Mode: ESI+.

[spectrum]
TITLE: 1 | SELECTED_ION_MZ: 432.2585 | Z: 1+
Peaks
81.070	11 "C6H9+"
83.085	9 "C6H11+"
93.070	10 "C7H9+"
95.085	10 "C7H11+"
97.101	17 "C7H13+"
99.044	15 "C5H7O2+"
107.085	22 "C8H11+"
125.096	34 "C8H13O+"
135.080	18 "C9H11O+"
142.123	8 "C8H16NO+"
153.091	16 "C9H13O2+"
170.117	100 "C9H16NO2+"
189.112	19 "C9H17O4+"
227.128	36 "C12H19O4+"
244.154	10 "C12H22NO4+ (loss of C9H16O4)"
245.138	18 "C12H21O5+ (loss of C9H17NO3)"
414.248	36 "C21H36NO7+ (loss of H2O)"
415.253	10
-> The ion is C21H38NO8+. Confidence 0.93. RT = 266 s

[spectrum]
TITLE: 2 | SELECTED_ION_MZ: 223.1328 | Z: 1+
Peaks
81.070	14 "C6H9+ (loss of C7H10O3)"
93.070	50 "C7H9+ (loss of C6H10O3)"
95.085	16 "C7H11+ (loss of C6H8O3)"
97.065	15 "C6H9O+ (loss of C7H10O2)"
99.044	14 "C5H7O2+ (loss of C8H12O)"
107.085	22 "C8H11+ (loss of C5H8O3)"
121.065	15 "C8H9O+ (loss of C5H10O2)"
121.101	17 "C9H13+ (loss of C4H6O3)"
135.080	13 "C9H11O+ (loss of C4H8O2)"
135.117	24 "C10H15+ (loss of C3H4O3)"
139.075	100 "C8H11O2+ (loss of C5H8O)"
145.101	14 "C11H13+ (loss of C2H6O3)"
147.117	13 "C11H15+ (loss of C2H4O3)"
163.112	16 "C11H15O+ (loss of C2H4O2)"
177.127	20 "C12H17O+ (loss of CH2O2)"
205.122	36 "C13H17O2+ (loss of H2O)"
205.158	14
223.133	38 "precursor"
-> The ion is C13H19O3+. Confidence 1.00. RT = 264 s

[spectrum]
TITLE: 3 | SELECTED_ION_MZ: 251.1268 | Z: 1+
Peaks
67.054	7 "C5H7+ (loss of C9H12O4)"
93.070	10 "C7H9+ (loss of C7H10O4)"
95.085	5 "C7H11+ (loss of C7H8O4)"
107.049	25 "C7H7O+ (loss of C7H12O3)"
107.085	5 "C8H11+ (loss of C6H8O4)"
121.028	55 "C7H5O2+ (loss of C7H14O2)"
133.101	5 "C10H13+ (loss of C4H6O4)"
145.065	13 "C10H9O+ (loss of C4H10O3)"
147.117	5 "C11H15+ (loss of C3H4O4)"
173.132	6 "C13H17+ (loss of CH2O4)"
175.112	6 "C12H15O+ (loss of C2H4O3)"
187.112	100 "C13H15O+ (loss of CH2O2 + H2O)"
188.115	8
197.096	5 "C14H13O+ (loss of 3 H2O)"
215.107	22 "C14H15O2+ (loss of 2 H2O)"
233.117	13 "C14H17O3+ (loss of H2O)"
233.153	10
251.126	25 "precursor"
-> Likely formula C14H18O4 ([M+H]+, ion C14H19O4+). Confidence 0.94. RT = 257 s

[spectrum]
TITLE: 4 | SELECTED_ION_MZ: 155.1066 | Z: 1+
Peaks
55.055	19 "C4H7+ (loss of C5H8O2)"
67.054	36 "C5H7+ (loss of C4H8O2)"
71.049	25 "C4H7O+ (loss of C5H8O)"
71.086	29 "C5H11+ (loss of C4H4O2)"
85.028	31 "C4H5O2+ (loss of C5H10)"
93.070	19 "C7H9+ (loss of C2H6O2)"
95.049	19 "C6H7O+ (loss of C3H8O)"
95.085	100 "C7H11+ (loss of C2H4O2)"
99.044	13 "C5H7O2+ (loss of C4H8)"
99.080	20 "C6H11O+ (loss of C3H4O)"
109.101	55 "C8H13+ (loss of CH2O2)"
113.964	33
114.091	24
119.086	16 "C9H11+ (loss of 2 H2O)"
127.112	12 "C8H15O+ (loss of CO)"
131.974	21
137.096	20 "C9H13O+ (loss of H2O)"
155.107	29 "precursor"
-> The ion is C9H15O2+. Confidence 1.00. RT = 249 s.
Ranked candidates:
- 5-pentyl-3H-furan-2-one, CCCCCC1=CCC(=O)O1 as [M+H]+ (10%)
- 4-oxononanoic acid, CCCCCC(=O)CCC(=O)O as [M+H-H2O]+ (6%)
- other (84%)

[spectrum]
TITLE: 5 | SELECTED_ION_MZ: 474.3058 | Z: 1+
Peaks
89.060	6 "C4H9O2+"
97.101	4 "C7H13+"
125.096	5 "C8H13O+"
133.086	4
201.112	3
215.128	100 "C11H19O4+"
216.131	7
229.143	3
474.306	36 "precursor"
-> Ion formula probably C24H44NO8+. Confidence 0.57. RT = 249 s

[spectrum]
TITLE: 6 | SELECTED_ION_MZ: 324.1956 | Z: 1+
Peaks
264.174	56 "C19H22N+ (loss of C2H4O2)"
265.178	7
324.195	100 "precursor"
-> The ion is C21H26NO2+. Confidence 0.94. RT = 256 s

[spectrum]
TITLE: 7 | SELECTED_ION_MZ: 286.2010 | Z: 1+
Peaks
81.070	18 "C6H9+"
86.060	21
88.076	44
95.085	19 "C7H11+ (loss of C8H17NO4)"
99.044	22 "C5H7O2+ (loss of C10H21NO2)"
107.085	15 "C8H11+ (loss of C7H17NO4)"
109.101	14 "C8H13+ (loss of C7H15NO4)"
113.060	100 "C6H9O2+ (loss of C9H19NO2)"
119.086	16 "C9H11+ (loss of C6H17NO4)"
121.101	15 "C9H13+ (loss of C6H15NO4)"
123.117	16 "C9H15+ (loss of C6H13NO4)"
133.101	23 "C10H13+ (loss of C5H15NO4)"
173.132	20 "C13H17+ (loss of C2H11NO4)"
193.122	20 "C12H17O2+ (loss of C3H11NO2)"
215.143	15 "C15H19O+ (loss of H9NO3)"
233.153	70 "C15H21O2+ (loss of 2 H2O + NH3)"
251.164	18 "C15H23O3+ (loss of H2O + NH3)"
268.191	93 "C15H26NO3+ (loss of H2O)"
-> The ion is C15H28NO4+. Confidence 1.00. RT = 260 s

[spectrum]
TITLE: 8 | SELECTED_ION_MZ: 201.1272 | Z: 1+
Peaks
95.086	4 "C7H11+ (loss of C7H6O)"
105.070	4 "C8H9+ (loss of C6H8O)"
119.086	7 "C9H11+ (loss of C5H6O)"
131.086	5 "C10H11+ (loss of C4H6O)"
137.096	4 "C9H13O+ (loss of C5H4)"
143.086	15 "C11H11+ (loss of C3H6O)"
145.065	3 "C10H9O+ (loss of C4H8)"
145.101	10 "C11H13+ (loss of C3H4O)"
155.085	14 "C12H11+ (loss of C2H6O)"
157.101	59 "C12H13+ (loss of C2H4O)"
158.105	4
159.080	8 "C11H11O+ (loss of C3H6)"
159.117	27 "C12H15+ (loss of C2H2O)"
168.093	6
173.132	9 "C13H17+ (loss of CO)"
183.117	53 "C14H15+ (loss of H2O)"
184.120	4
201.127	100 "precursor"
-> The ion is C14H17O+. Confidence 0.99. RT = 258 s

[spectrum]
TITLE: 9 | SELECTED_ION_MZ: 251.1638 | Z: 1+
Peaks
85.065	28 "C5H9O+ (loss of C10H14O2)"
93.070	35 "C7H9+ (loss of C8H14O3)"
99.044	38
107.085	22 "C8H11+ (loss of C7H12O3)"
109.065	18 "C7H9O+ (loss of C8H14O2)"
109.101	17 "C8H13+ (loss of C7H10O3)"
123.080	34 "C8H11O+ (loss of C7H12O2)"
125.096	52 "C8H13O+ (loss of C7H10O2)"
133.101	41 "C10H13+ (loss of C5H10O3)"
147.117	21 "C11H15+ (loss of C4H8O3)"
151.112	28 "C10H15O+ (loss of C5H8O2)"
169.122	18
173.132	20 "C13H17+ (loss of C2H6O3)"
175.112	29 "C12H15O+ (loss of C3H8O2)"
191.143	25 "C13H19O+ (loss of C2H4O2)"
215.143	20 "C15H19O+ (loss of 2 H2O)"
233.153	60 "C15H21O2+ (loss of H2O)"
251.163	100 "precursor"
-> Level 3: related to the [M+H-2H2O]+ ion of Dihydroartemisinin, CC1CCC2C(C)C(O)OC3OC4(C)CCC1C32OO4, with +H2 (+2.0157 Da). That gives C15H23O3+. The formula is firmer than the structure. May be an in-source fragment of scan 7. RT = 263 s

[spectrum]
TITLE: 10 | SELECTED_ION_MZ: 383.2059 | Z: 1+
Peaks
71.049	33 "C4H7O+"
81.070	13 "C6H9+"
83.049	10 "C5H7O+"
93.070	9 "C7H9+"
95.086	13 "C7H11+"
97.065	8 "C6H9O+"
99.044	100 "C5H7O2+"
101.060	8 "C5H9O2+"
107.085	10 "C8H11+"
109.065	8 "C7H9O+"
121.101	8 "C9H13+"
123.080	11 "C8H11O+"
125.060	8 "C7H9O2+"
149.096	9 "C10H13O+"
165.091	13 "C10H13O2+"
183.102	12 "C10H15O3+"
209.117	14 "C12H17O3+ (loss of C8H14O4)"
383.205	33 "precursor"
-> Ion formula probably C20H31O7+. Another ion of the same compound would help confirm this. Confidence 0.59. RT = 260 s

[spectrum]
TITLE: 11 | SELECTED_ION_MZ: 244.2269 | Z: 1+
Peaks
81.070	7 "C6H9+ (loss of C8H21NO2)"
83.085	5 "C6H11+ (loss of C8H19NO2)"
95.086	5 "C7H11+ (loss of C7H19NO2)"
97.101	9 "C7H13+ (loss of C7H17NO2)"
100.112	10 "C6H14N+ (loss of C8H16O2)"
107.085	6 "C8H11+ (loss of C6H19NO2)"
125.096	12 "C8H13O+ (loss of C6H17NO)"
171.138	11 "C10H19O2+ (loss of C4H11N)"
172.169	13 "C10H22NO+ (loss of C4H8O)"
189.112	11
199.112	5
212.201	17 "C13H26NO+ (loss of CH4O)"
226.180	13
226.216	100 "C14H28NO+ (loss of H2O)"
226.253	5
227.107	11
227.220	8
244.227	20 "precursor"
-> Likely formula C14H29NO2 ([M+H]+, ion C14H30NO2+). Confidence 0.77. RT = 268 s

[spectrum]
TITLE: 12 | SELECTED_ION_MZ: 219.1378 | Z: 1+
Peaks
81.070	6 "C6H9+ (loss of C8H10O2)"
105.070	11 "C8H9+ (loss of C6H10O2)"
111.044	9 "C6H7O2+ (loss of C8H12)"
119.085	10 "C9H11+ (loss of C5H8O2)"
121.101	13 "C9H13+ (loss of C5H6O2)"
131.085	7 "C10H11+ (loss of C4H8O2)"
157.101	27 "C12H13+ (loss of C2H6O2)"
159.081	6 "C11H11O+ (loss of C3H8O)"
159.117	90 "C12H15+ (loss of C2H4O2)"
160.120	6
161.096	18 "C11H13O+ (loss of C3H6O)"
163.075	7 "C10H11O2+ (loss of C4H8)"
173.132	18 "C13H17+ (loss of CH2O2)"
177.091	7 "C11H13O2+ (loss of C3H6)"
177.127	5 "C12H17O+ (loss of C2H2O)"
183.117	21 "C14H15+ (loss of 2 H2O)"
201.127	24 "C14H17O+ (loss of H2O)"
219.138	100 "precursor"
-> The ion is C14H19O2+. Possibly formed in the source. Confidence 1.00. RT = 256 s

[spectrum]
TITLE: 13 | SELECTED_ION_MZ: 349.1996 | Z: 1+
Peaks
81.070	4 "C6H9+"
93.070	4 "C7H9+"
95.086	5 "C7H11+"
99.044	6 "C5H7O2+"
107.086	5 "C8H11+"
109.065	5 "C7H9O+"
119.086	4 "C9H11+"
121.101	3 "C9H13+"
123.080	4 "C8H11O+"
133.101	3 "C10H13+"
135.080	3 "C9H11O+"
149.096	4 "C10H13O+"
165.091	3 "C10H13O2+ (loss of C10H16O3)"
257.190	7 "C18H25O+ (loss of C2H4O4)"
285.185	4 "C19H25O2+ (loss of CH2O2 + H2O)"
313.180	4 "C20H25O3+ (loss of 2 H2O)"
331.191	11 "C20H27O4+ (loss of H2O)"
349.199	100 "precursor"
-> Ion formula probably C20H29O5+. Confidence 0.74. RT = 267 s

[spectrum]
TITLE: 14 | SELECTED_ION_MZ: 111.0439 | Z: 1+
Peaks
55.018	90 "C3H3O+ (loss of C3H4O)"
55.055	14 "C4H7+ (loss of C2O2)"
65.039	7 "C5H5+ (loss of CH2O2)"
67.054	21 "C5H7+ (loss of CO2)"
83.049	100 "C5H7O+ (loss of CO)"
84.052	3
87.004	17
93.033	4 "C6H5O+ (loss of H2O)"
93.070	3
111.044	38 "precursor"
-> The ion is C6H7O2+. Confidence 1.00. RT = 258 s

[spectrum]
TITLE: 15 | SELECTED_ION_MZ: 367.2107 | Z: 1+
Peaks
81.070	7 "C6H9+"
83.049	6 "C5H7O+"
93.070	7 "C7H9+"
95.049	5 "C6H7O+"
95.085	7 "C7H11+"
97.065	5 "C6H9O+"
99.044	18 "C5H7O2+"
107.086	7 "C8H11+"
109.065	7 "C7H9O+"
123.080	6 "C8H11O+"
125.096	5 "C8H13O+"
137.096	6 "C9H13O+"
165.091	9 "C10H13O2+"
167.107	5 "C10H15O2+"
183.102	6 "C10H15O3+ (loss of C10H16O3)"
331.191	7 "C20H27O4+ (loss of 2 H2O)"
349.201	10 "C20H29O5+ (loss of H2O)"
367.210	100 "precursor"
-> The ion is C20H31O6+. Confidence 0.97. RT = 262 s

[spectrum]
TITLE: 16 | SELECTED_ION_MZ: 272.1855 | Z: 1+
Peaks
81.070	6 "C6H9+ (loss of C8H17NO4)"
83.049	4 "C5H7O+ (loss of C9H19NO3)"
99.044	4 "C5H7O2+ (loss of C9H19NO2)"
109.101	4 "C8H13+ (loss of C6H13NO4)"
111.044	100 "C6H7O2+ (loss of C8H19NO2)"
119.085	7 "C9H11+ (loss of C5H15NO4)"
121.101	18 "C9H13+ (loss of C5H13NO4)"
129.054	11 "C6H9O3+ (loss of C8H17NO)"
133.101	4
157.101	4
159.117	11 "C12H15+ (loss of C2H11NO4)"
161.096	5 "C11H13O+ (loss of C3H13NO3)"
179.106	6 "C11H15O2+ (loss of C3H11NO2)"
183.117	5 "C14H15+ (loss of H11NO4)"
201.127	8 "C14H17O+ (loss of H9NO3)"
212.201	4
219.138	27 "C14H19O2+ (loss of 2 H2O + NH3)"
237.148	27 "C14H21O3+ (loss of H2O + NH3)"
-> The ion is C14H26NO4+. Confidence 1.00. RT = 255 s

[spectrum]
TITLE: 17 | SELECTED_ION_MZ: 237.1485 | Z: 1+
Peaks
67.054	12 "C5H7+ (loss of C9H14O3)"
71.049	8 "C4H7O+ (loss of C10H14O2)"
93.070	9 "C7H9+ (loss of C7H12O3)"
95.049	8 "C6H7O+ (loss of C8H14O2)"
95.085	9 "C7H11+ (loss of C7H10O3)"
107.085	11 "C8H11+ (loss of C6H10O3)"
109.065	9 "C7H9O+ (loss of C7H12O2)"
109.101	13 "C8H13+ (loss of C6H8O3)"
131.085	14 "C10H11+ (loss of C4H10O3)"
133.101	27 "C10H13+ (loss of C4H8O3)"
135.080	13 "C9H11O+ (loss of C5H10O2)"
149.096	17 "C10H13O+ (loss of C4H8O2)"
159.117	9 "C12H15+ (loss of C2H6O3)"
173.132	15 "C13H17+ (loss of CH2O2 + H2O)"
177.127	19 "C12H17O+ (loss of C2H4O2)"
191.143	100 "C13H19O+ (loss of CH2O2)"
219.138	24 "C14H19O2+ (loss of H2O)"
237.148	60 "precursor"
-> Likely formula C14H20O3 ([M+H]+, ion C14H21O3+). Confidence 0.75. RT = 250 s

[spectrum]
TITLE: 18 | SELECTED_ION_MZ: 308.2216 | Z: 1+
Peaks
71.048	2 "C4H7O+"
95.084	2
99.043	3
107.085	2 "C8H11+"
109.065	2 "C7H9O+ (loss of C11H21NO2)"
121.101	1 "C9H13+ (loss of C9H17NO3)"
123.080	3 "C8H11O+ (loss of C10H19NO2)"
125.060	2 "C7H9O2+ (loss of C11H21NO)"
125.096	2 "C8H13O+ (loss of C10H17NO2)"
127.112	2 "C8H15O+ (loss of C10H15NO2)"
135.080	2 "C9H11O+ (loss of C9H19NO2)"
149.096	1 "C10H13O+ (loss of C8H17NO2)"
163.112	1 "C11H15O+ (loss of C7H15NO2)"
205.122	2 "C13H17O2+ (loss of C5H13NO)"
290.211	18 "C18H28NO2+ (loss of H2O)"
291.159	2
291.195	2 "C18H27O3+ (loss of NH3)"
308.222	100 "precursor"
-> The ion is C18H30NO3+. Confidence 1.00. RT = 250 s

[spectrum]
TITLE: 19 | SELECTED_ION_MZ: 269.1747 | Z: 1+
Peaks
95.085	18 "C7H11+ (loss of C8H14O4)"
119.085	17 "C9H11+ (loss of C6H14O4)"
121.101	12 "C9H13+ (loss of C6H12O4)"
131.086	11 "C10H11+ (loss of C5H14O4)"
133.101	24 "C10H13+ (loss of C5H12O4)"
145.101	10 "C11H13+ (loss of C4H12O4)"
147.117	10 "C11H15+ (loss of C4H10O4)"
159.080	13
171.117	14 "C13H15+ (loss of C2H10O4)"
173.132	100 "C13H17+ (loss of C2H8O4)"
175.112	11 "C12H15O+ (loss of C3H10O3)"
177.091	30
187.148	13 "C14H19+ (loss of CH6O4)"
191.107	16 "C12H15O2+ (loss of C3H10O2)"
193.122	18 "C12H17O2+ (loss of C3H8O2)"
197.132	19 "C15H17+ (loss of H8O4)"
215.143	24 "C15H19O+ (loss of 3 H2O)"
233.153	70 "C15H21O2+ (loss of 2 H2O)"
-> The ion is C15H25O4+. Confidence 1.00. RT = 248 s

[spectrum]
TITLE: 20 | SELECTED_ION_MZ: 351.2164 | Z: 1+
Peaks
95.085	9 "C7H11+"
99.044	29 "C5H7O2+"
101.060	100 "C5H9O2+"
107.085	12 "C8H11+"
109.065	10 "C7H9O+"
123.080	9 "C8H11O+"
125.096	17 "C8H13O+"
149.096	10 "C10H13O+"
165.091	8 "C10H13O2+ (loss of C10H18O3)"
167.107	9 "C10H15O2+ (loss of C10H16O3)"
183.102	19 "C10H15O3+ (loss of C10H16O2)"
189.127	10 "C13H17O+ (loss of C7H14O4)"
195.101	8 "C11H15O3+ (loss of C9H16O2)"
209.117	12 "C12H17O3+ (loss of C8H14O2)"
293.175	16 "C17H25O4+ (loss of C3H6O)"
315.195	18 "C20H27O3+ (loss of 2 H2O)"
333.206	29 "C20H29O4+ (loss of H2O)"
351.215	54 "precursor"
-> The ion is C20H31O5+. Confidence 1.00. RT = 268 s

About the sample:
Source given for the study: built environment
Acquired on: Q Exactive
Extract: 50% ethanol
Setting: teaching building
Surface location: Male Statue
Method: C18 positive ESI Q Exactive Plus
Material: wood surface swab
Project: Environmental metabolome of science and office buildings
Tags: built environment
